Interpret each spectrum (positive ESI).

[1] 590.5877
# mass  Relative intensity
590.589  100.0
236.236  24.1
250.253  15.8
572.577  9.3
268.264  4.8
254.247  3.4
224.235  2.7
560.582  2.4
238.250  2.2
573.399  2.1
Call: The ion is C39H76NO2+. Class: Sphingolipids. Retention time: 497 s.
Peak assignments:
  m/z 590.589 C39H76NO2+ precursor
  m/z 572.577 C39H74NO+ loss of H2O
  m/z 268.264 C17H34NO+
  m/z 254.247 C16H32NO+
  m/z 250.253 C17H32N+
  m/z 236.236 C16H30N+
  m/z 224.235 C15H30N+

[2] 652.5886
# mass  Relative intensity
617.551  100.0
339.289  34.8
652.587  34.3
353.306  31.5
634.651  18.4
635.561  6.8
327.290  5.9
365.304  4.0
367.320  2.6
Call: Fragments are those of a diacylglycerol. Mass fits DG 18:1_19:1, C40H74O5, as [M+NH4]+. Retention time: 497 s.
Peak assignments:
  m/z 652.587 C40H78NO5+ precursor
  m/z 635.561 C40H75O5+ loss of NH3
  m/z 617.551 C40H73O4+ loss of H2O + NH3
  m/z 365.304 C23H41O3+
  m/z 353.306 C22H41O3+
  m/z 339.289 C21H39O3+
  m/z 327.290 C20H39O3+

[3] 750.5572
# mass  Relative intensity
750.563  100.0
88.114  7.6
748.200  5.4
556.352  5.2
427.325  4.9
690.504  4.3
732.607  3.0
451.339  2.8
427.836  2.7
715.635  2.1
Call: Not annotated. Retention time: 503 s.

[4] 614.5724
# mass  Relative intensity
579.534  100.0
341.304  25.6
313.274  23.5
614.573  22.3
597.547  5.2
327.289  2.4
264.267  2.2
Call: Lipid: DG 16:0_18:0 (C37H72O5, [M+NH4]+). Retention time: 505 s.
Peak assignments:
  m/z 614.573 C37H76NO5+ precursor
  m/z 597.547 C37H73O5+ loss of NH3
  m/z 579.534 C37H71O4+ loss of H2O + NH3
  m/z 341.304 C21H41O3+
  m/z 313.274 C19H37O3+

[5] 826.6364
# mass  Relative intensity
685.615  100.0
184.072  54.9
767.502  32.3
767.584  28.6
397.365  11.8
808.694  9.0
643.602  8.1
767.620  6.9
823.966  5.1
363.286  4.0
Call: The ion is C47H89NO8P+. Class: Glycerophospholipids. Retention time: 506 s.
Peak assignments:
  m/z 685.615 C45H81O4+
  m/z 643.602 C43H79O3+
  m/z 397.365 C25H49O3+
  m/z 184.072 C5H15NO4P+

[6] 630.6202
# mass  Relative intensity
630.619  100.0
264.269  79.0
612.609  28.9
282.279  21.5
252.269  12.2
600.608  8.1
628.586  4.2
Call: The ion is C42H80NO2+. Class: Sphingolipids. Retention time: 508 s.
Peak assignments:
  m/z 630.619 C42H80NO2+ precursor
  m/z 612.609 C42H78NO+ loss of H2O
  m/z 600.608 C41H78NO+ loss of CH2O
  m/z 282.279 C18H36NO+
  m/z 264.269 C18H34N+
  m/z 252.269 C17H34N+

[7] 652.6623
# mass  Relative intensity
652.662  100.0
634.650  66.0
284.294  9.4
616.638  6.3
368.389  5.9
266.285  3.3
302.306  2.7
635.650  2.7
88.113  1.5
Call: C42H86NO3+; most likely C42H85NO3 as [M+H]+. No structure assigned. Class: Sphingolipids. Retention time: 512 s.
Peak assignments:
  m/z 652.662 C42H86NO3+ precursor
  m/z 634.650 C42H84NO2+ loss of H2O
  m/z 616.638 C42H82NO+ loss of 2 H2O
  m/z 368.389 C24H50NO+
  m/z 302.306 C18H40NO2+
  m/z 284.294 C18H38NO+
  m/z 266.285 C18H36N+

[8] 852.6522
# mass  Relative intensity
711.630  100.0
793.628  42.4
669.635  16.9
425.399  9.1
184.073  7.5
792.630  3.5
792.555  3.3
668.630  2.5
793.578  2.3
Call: The ion is C49H91NO8P+. Class: Glycerophospholipids. Retention time: 517 s.
Peak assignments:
  m/z 711.630 C47H83O4+
  m/z 425.399 C27H53O3+
  m/z 184.073 C5H15NO4P+

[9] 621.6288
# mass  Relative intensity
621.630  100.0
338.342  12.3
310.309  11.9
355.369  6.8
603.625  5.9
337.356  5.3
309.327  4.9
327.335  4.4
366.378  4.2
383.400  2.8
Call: C40H81N2O2+; most likely C40H80N2O2 as [M+H]+. No structure assigned. Retention time: 523 s.
Possible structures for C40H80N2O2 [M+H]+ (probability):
  21% CCCCCCCCCCCCCCCCCCCC(=O)NCCNC(=O)CCCCCCCCCCCCCCCCC (in silico)
  79% something else
Peak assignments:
  m/z 621.630 C40H81N2O2+ precursor
  m/z 383.400 C24H51N2O+
  m/z 355.369 C22H47N2O+
  m/z 338.342 C22H44NO+
  m/z 337.356 C22H45N2+
  m/z 327.335 C20H43N2O+
  m/z 310.309 C20H40NO+
  m/z 309.327 C20H41N2+

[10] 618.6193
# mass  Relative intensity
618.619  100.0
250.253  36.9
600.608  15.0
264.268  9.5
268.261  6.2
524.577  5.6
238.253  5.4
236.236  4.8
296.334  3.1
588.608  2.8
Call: The ion is C41H80NO2+. Class: Sphingolipids. Retention time: 526 s.
Peak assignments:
  m/z 618.619 C41H80NO2+ precursor
  m/z 600.608 C41H78NO+ loss of H2O
  m/z 588.608 C40H78NO+ loss of CH2O
  m/z 524.577 C35H74NO+ loss of C6H6O
  m/z 268.261 C17H34NO+
  m/z 264.268 C18H34N+
  m/z 250.253 C17H32N+
  m/z 238.253 C16H32N+
  m/z 236.236 C16H30N+

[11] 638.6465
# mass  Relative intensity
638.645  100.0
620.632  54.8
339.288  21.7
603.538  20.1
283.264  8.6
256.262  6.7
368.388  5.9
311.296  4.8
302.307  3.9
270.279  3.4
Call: C41H84NO3+; most likely C41H83NO3 as [M+H]+. No structure assigned. Class: Sphingolipids. Retention time: 534 s.
Peak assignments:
  m/z 638.645 C41H84NO3+ precursor
  m/z 620.632 C41H82NO2+ loss of H2O
  m/z 368.388 C24H50NO+
  m/z 339.288 C21H39O3+
  m/z 311.296 C20H39O2+
  m/z 302.307 C18H40NO2+
  m/z 283.264 C18H35O2+
  m/z 270.279 C17H36NO+
  m/z 256.262 C16H34NO+

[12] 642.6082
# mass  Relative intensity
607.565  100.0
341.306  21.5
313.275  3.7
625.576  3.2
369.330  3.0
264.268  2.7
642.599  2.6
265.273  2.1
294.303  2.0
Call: C39H76O5, [M+NH4]+: DG 18:0_18:0 or an isomer (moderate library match). Branching and the place of the chain on the backbone are not determined. Class: diacylglycerol. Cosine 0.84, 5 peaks. Retention time: 534 s.
Peak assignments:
  m/z 642.599 C39H80NO5+ precursor
  m/z 607.565 C39H75O4+ loss of H2O + NH3
  m/z 341.306 C21H41O3+

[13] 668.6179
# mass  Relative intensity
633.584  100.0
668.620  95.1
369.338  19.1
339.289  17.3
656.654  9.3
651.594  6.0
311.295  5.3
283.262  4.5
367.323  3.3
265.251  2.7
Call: C41H82NO5+; most likely C41H78O5 as [M+NH4]+. No structure assigned. Class: Glycerolipids. Retention time: 536 s.
Peak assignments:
  m/z 668.620 C41H82NO5+ precursor
  m/z 651.594 C41H79O5+ loss of NH3
  m/z 633.584 C41H77O4+ loss of H2O + NH3
  m/z 369.338 C23H45O3+
  m/z 339.289 C21H39O3+
  m/z 311.295 C20H39O2+
  m/z 283.262 C18H35O2+

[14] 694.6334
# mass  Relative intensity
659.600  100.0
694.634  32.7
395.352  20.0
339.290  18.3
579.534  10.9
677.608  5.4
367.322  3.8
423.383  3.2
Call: [M+NH4]+ of DG 18:1_22:1, C43H80O5 (rule-based lipid annotation). Retention time: 536 s.
Peak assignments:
  m/z 694.634 C43H84NO5+ precursor
  m/z 677.608 C43H81O5+ loss of NH3
  m/z 659.600 C43H79O4+ loss of H2O + NH3
  m/z 579.534 C37H71O4+
  m/z 395.352 C25H47O3+
  m/z 339.290 C21H39O3+

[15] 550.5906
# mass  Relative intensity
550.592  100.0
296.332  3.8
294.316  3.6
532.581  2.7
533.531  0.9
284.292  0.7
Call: Tentative composition C37H76NO+. Retention time: 538 s.
Possible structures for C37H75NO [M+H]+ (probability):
  30% N-methyl-N-tetratriacontylacetamide, CCCCCCCCCCCCCCCCCCCCCCCCCCCCCCCCCCN(C)C(C)=O
  15% heptatriacontanamide, CCCCCCCCCCCCCCCCCCCCCCCCCCCCCCCCCCCCC(N)=O
  4% 3-ethyl-2-heptadecyl-3-hexadecyloxiran-2-amine, CCCCCCCCCCCCCCCCCC1(N)OC1(CC)CCCCCCCCCCCCCCCC
  51% something else
Peak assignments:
  m/z 550.592 C37H76NO+ precursor
  m/z 532.581 C37H74N+ loss of H2O
  m/z 296.332 C20H42N+
  m/z 294.316 C20H40N+
  m/z 284.292 C18H38NO+

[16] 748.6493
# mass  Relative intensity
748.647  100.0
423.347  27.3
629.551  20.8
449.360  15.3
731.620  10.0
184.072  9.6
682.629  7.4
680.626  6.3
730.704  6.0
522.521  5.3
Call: The ion is best explained as C46H86NO6+. Retention time: 552 s.
Peak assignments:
  m/z 748.647 C46H86NO6+ precursor
  m/z 731.620 C46H83O6+ loss of NH3
  m/z 682.629 C42H84NO5+ loss of C4H2O
  m/z 629.551 C41H73O4+
  m/z 522.521 C34H68NO2+
  m/z 449.360 C28H49O4+
  m/z 423.347 C26H47O4+

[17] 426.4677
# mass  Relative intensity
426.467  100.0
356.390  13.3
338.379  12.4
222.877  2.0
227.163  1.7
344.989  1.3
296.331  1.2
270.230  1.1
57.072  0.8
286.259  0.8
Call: The ion is C28H60NO+. Class: Organonitrogen compounds. Retention time: 571 s.
Peak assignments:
  m/z 426.467 C28H60NO+ precursor
  m/z 356.390 C23H50NO+ loss of C5H10
  m/z 338.379 C23H48N+ loss of C5H12O
  m/z 296.331 C20H42N+

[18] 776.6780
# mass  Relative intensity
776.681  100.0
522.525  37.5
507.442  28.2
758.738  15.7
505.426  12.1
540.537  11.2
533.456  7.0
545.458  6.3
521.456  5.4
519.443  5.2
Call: The ion is C48H90NO6+. Class: Glycerolipids. Retention time: 572 s.
Peak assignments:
  m/z 776.681 C48H90NO6+ precursor
  m/z 545.458 C35H61O4+
  m/z 540.537 C34H70NO3+
  m/z 533.456 C34H61O4+
  m/z 522.525 C34H68NO2+
  m/z 521.456 C33H61O4+
  m/z 519.443 C33H59O4+
  m/z 507.442 C32H59O4+
  m/z 505.426 C32H57O4+

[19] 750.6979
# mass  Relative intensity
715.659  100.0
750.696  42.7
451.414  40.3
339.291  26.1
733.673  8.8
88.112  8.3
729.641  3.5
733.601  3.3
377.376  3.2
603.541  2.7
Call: Head-group and chain ions give diacylglycerol: DG 18:1_26:1, C47H88O5, [M+NH4]+. Retention time: 579 s.
Peak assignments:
  m/z 750.696 C47H92NO5+ precursor
  m/z 733.673 C47H89O5+ loss of NH3
  m/z 715.659 C47H87O4+ loss of H2O + NH3
  m/z 451.414 C29H55O3+
  m/z 339.291 C21H39O3+
  m/z 88.112 C5H14N+

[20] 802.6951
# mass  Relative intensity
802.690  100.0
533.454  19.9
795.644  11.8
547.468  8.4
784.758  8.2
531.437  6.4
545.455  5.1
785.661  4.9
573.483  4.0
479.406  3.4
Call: triacylglycerol; TG 47:4; C50H88O6; [M+NH4]+. Retention time: 580 s.
Peak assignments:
  m/z 802.690 C50H92NO6+ precursor
  m/z 785.661 C50H89O6+ loss of NH3
  m/z 573.483 C37H65O4+
  m/z 547.468 C35H63O4+
  m/z 545.455 C35H61O4+
  m/z 533.454 C34H61O4+
  m/z 531.437 C34H59O4+
  m/z 479.406 C30H55O4+

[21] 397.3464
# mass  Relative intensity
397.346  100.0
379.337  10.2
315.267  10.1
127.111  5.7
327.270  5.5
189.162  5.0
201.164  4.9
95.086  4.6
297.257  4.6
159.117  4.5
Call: The ion is C28H45O+. Retention time: 581 s.
Peak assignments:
  m/z 397.346 C28H45O+ precursor
  m/z 379.337 C28H43+ loss of H2O
  m/z 327.270 C23H35O+ loss of C5H10
  m/z 315.267 C22H35O+ loss of C6H10
  m/z 297.257 C22H33+
  m/z 201.164 C15H21+
  m/z 189.162 C14H21+
  m/z 159.117 C12H15+
  m/z 127.111 C8H15O+
  m/z 95.086 C7H11+

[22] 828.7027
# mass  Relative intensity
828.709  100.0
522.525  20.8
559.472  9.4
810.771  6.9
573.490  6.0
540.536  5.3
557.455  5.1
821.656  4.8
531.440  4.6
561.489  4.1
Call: The ion is C52H94NO6+. Class: Glycerolipids. Retention time: 582 s.
Peak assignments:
  m/z 828.709 C52H94NO6+ precursor
  m/z 573.490 C37H65O4+
  m/z 561.489 C36H65O4+
  m/z 559.472 C36H63O4+
  m/z 557.455 C36H61O4+
  m/z 540.536 C34H70NO3+
  m/z 531.440 C34H59O4+
  m/z 522.525 C34H68NO2+

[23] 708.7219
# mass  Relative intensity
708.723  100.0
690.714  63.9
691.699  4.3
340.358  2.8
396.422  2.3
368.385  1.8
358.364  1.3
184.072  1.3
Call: C46H94NO3+; most likely C46H93NO3 as [M+H]+. No structure assigned. Class: Sphingolipids. Retention time: 584 s.
Peak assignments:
  m/z 708.723 C46H94NO3+ precursor
  m/z 691.699 C46H91O3+ loss of NH3
  m/z 690.714 C46H92NO2+ loss of H2O
  m/z 340.358 C22H46NO+

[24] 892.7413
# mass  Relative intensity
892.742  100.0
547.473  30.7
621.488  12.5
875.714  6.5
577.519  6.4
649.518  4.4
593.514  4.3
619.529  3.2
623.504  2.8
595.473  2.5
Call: Level 3: TG 54:8 | C57H94O6 | [M+NH4]+. Retention time: 590 s.
Peak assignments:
  m/z 892.742 C57H98NO6+ precursor
  m/z 875.714 C57H95O6+ loss of NH3
  m/z 649.518 C43H69O4+
  m/z 623.504 C41H67O4+
  m/z 621.488 C41H65O4+
  m/z 619.529 C39H71O5+
  m/z 595.473 C39H63O4+
  m/z 593.514 C37H69O5+
  m/z 577.519 C37H69O4+
  m/z 547.473 C35H63O4+

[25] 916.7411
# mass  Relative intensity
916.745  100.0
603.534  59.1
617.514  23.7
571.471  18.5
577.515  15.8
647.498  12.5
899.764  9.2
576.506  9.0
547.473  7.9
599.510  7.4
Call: triacylglycerol; TG 56:10; C59H94O6; [M+NH4]+. Retention time: 591 s.
Peak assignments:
  m/z 916.745 C59H98NO6+ precursor
  m/z 647.498 C43H67O4+
  m/z 617.514 C39H69O5+
  m/z 603.534 C39H71O4+
  m/z 577.515 C37H69O4+
  m/z 571.471 C37H63O4+
  m/z 547.473 C35H63O4+

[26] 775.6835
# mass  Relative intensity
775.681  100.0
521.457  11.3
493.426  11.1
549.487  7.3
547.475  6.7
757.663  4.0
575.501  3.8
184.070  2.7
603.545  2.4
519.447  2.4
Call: C49H91O6+; most likely C49H90O6 as [M+H]+. No structure assigned. Class: Glycerolipids. Retention time: 592 s.
Peak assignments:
  m/z 775.681 C49H91O6+ precursor
  m/z 757.663 C49H89O5+ loss of H2O
  m/z 575.501 C37H67O4+
  m/z 549.487 C35H65O4+
  m/z 547.475 C35H63O4+
  m/z 521.457 C33H61O4+
  m/z 493.426 C31H57O4+

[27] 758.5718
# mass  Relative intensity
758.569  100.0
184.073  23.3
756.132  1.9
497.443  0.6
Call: C42H81NO8P+; most likely C42H80NO8P as [M+H]+. No structure assigned. Class: Glycerophospholipids. Retention time: 595 s.
Peak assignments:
  m/z 758.569 C42H81NO8P+ precursor
  m/z 184.073 C5H15NO4P+

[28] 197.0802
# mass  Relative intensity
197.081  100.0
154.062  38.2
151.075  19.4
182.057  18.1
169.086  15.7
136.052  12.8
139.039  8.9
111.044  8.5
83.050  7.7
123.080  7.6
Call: The ion is C10H13O4+. Retention time: 596 s.
Peak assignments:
  m/z 197.081 C10H13O4+ precursor
  m/z 169.086 C9H13O3+ loss of CO
  m/z 151.075 C9H11O2+ loss of CH2O2
  m/z 139.039 C7H7O3+ loss of C3H6O
  m/z 123.080 C8H11O+ loss of C2H2O3
  m/z 111.044 C6H7O2+ loss of C4H6O2
  m/z 83.050 C5H7O+

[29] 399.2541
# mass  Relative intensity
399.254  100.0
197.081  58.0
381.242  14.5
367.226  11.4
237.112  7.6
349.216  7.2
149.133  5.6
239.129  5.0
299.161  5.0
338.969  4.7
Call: The ion is C25H35O4+. Retention time: 599 s.
Peak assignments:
  m/z 399.254 C25H35O4+ precursor
  m/z 381.242 C25H33O3+ loss of H2O
  m/z 367.226 C24H31O3+ loss of CH4O
  m/z 349.216 C24H29O2+ loss of CH6O2
  m/z 239.129 C13H19O4+
  m/z 237.112 C13H17O4+
  m/z 197.081 C10H13O4+
  m/z 149.133 C11H17+

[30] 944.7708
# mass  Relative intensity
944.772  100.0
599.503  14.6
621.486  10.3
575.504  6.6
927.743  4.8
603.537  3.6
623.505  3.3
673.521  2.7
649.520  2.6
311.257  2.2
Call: Lipid: TG 58:10 (C61H98O6, [M+NH4]+). Retention time: 603 s.
Peak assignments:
  m/z 944.772 C61H102NO6+ precursor
  m/z 927.743 C61H99O6+ loss of NH3
  m/z 673.521 C45H69O4+
  m/z 649.520 C43H69O4+
  m/z 623.505 C41H67O4+
  m/z 621.486 C41H65O4+
  m/z 603.537 C39H71O4+
  m/z 599.503 C39H67O4+
  m/z 575.504 C37H67O4+
  m/z 311.257 C19H35O3+

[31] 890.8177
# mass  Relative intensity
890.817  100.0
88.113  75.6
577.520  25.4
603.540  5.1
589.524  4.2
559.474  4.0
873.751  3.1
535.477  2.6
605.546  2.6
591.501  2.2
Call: The ion is C56H108NO6+. Class: Glycerolipids. Retention time: 608 s.
Peak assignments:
  m/z 890.817 C56H108NO6+ precursor
  m/z 603.540 C39H71O4+
  m/z 577.520 C37H69O4+

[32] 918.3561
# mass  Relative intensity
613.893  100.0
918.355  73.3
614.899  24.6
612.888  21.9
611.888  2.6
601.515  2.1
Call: Unknown. Retention time: 626 s.

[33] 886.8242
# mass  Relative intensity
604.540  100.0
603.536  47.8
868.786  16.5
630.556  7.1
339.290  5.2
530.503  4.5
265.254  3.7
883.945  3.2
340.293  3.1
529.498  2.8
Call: C57H108NO5+; most likely C57H104O5 as [M+NH4]+. No structure assigned. Class: Glycerolipids. Retention time: 638 s.
Peak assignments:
  m/z 603.536 C39H71O4+
  m/z 339.290 C21H39O3+

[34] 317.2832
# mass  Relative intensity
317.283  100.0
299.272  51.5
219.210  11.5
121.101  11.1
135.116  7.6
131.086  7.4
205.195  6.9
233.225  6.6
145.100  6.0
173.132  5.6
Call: The ion is C22H37O+. Class: Fatty Acyls. Retention time: 645 s.
Peak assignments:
  m/z 317.283 C22H37O+ precursor
  m/z 299.272 C22H35+ loss of H2O
  m/z 233.225 C17H29+ loss of C5H8O
  m/z 219.210 C16H27+ loss of C6H10O
  m/z 205.195 C15H25+
  m/z 173.132 C13H17+
  m/z 145.100 C11H13+
  m/z 135.116 C10H15+
  m/z 131.086 C10H11+
  m/z 121.101 C9H13+

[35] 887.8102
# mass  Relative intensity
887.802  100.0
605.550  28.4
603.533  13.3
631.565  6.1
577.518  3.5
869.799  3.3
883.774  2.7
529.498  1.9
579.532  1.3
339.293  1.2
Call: C57H107O6+; most likely C57H106O6 as [M+H]+. No structure assigned. Class: Glycerolipids. Retention time: 651 s.
Peak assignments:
  m/z 887.802 C57H107O6+ precursor
  m/z 869.799 C57H105O5+ loss of H2O
  m/z 631.565 C41H75O4+
  m/z 605.550 C39H73O4+
  m/z 603.533 C39H71O4+
  m/z 579.532 C37H71O4+
  m/z 577.518 C37H69O4+
  m/z 529.498 C36H65O2+

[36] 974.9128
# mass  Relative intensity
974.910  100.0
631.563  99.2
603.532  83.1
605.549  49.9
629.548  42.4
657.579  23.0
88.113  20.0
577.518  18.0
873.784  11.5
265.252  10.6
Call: The ion is C62H120NO6+. Class: Glycerolipids. Retention time: 652 s.
Peak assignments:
  m/z 974.910 C62H120NO6+ precursor
  m/z 873.784 C56H105O6+
  m/z 631.563 C41H75O4+
  m/z 605.549 C39H73O4+
  m/z 603.532 C39H71O4+
  m/z 577.518 C37H69O4+
  m/z 265.252 C18H33O+

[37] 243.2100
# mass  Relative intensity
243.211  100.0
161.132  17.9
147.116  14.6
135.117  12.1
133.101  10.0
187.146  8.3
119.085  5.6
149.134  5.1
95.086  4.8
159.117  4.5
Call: The ion is C18H27+. Retention time: 658 s.
Peak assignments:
  m/z 243.211 C18H27+ precursor
  m/z 161.132 C12H17+ loss of C6H10
  m/z 159.117 C12H15+ loss of C6H12
  m/z 149.134 C11H17+ loss of C7H10
  m/z 147.116 C11H15+ loss of C7H12
  m/z 135.117 C10H15+
  m/z 133.101 C10H13+
  m/z 119.085 C9H11+
  m/z 95.086 C7H11+

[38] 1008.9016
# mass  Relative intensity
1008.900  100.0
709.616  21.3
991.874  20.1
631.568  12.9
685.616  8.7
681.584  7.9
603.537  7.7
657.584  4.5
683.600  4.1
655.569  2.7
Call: [M+NH4]+ of TG 62:6, C65H114O6 (rule-based lipid annotation). Retention time: 660 s.
Peak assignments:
  m/z 1008.900 C65H118NO6+ precursor
  m/z 991.874 C65H115O6+ loss of NH3
  m/z 709.616 C47H81O4+
  m/z 685.616 C45H81O4+
  m/z 683.600 C45H79O4+
  m/z 681.584 C45H77O4+
  m/z 657.584 C43H77O4+
  m/z 655.569 C43H75O4+
  m/z 631.568 C41H75O4+
  m/z 603.537 C39H71O4+

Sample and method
Run type: pooled QC
Method: QTOF positive mode
Study: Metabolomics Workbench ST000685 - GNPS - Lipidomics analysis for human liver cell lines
Tags: Metabolomics Workbench, ST000685, MS analysis
MassIVE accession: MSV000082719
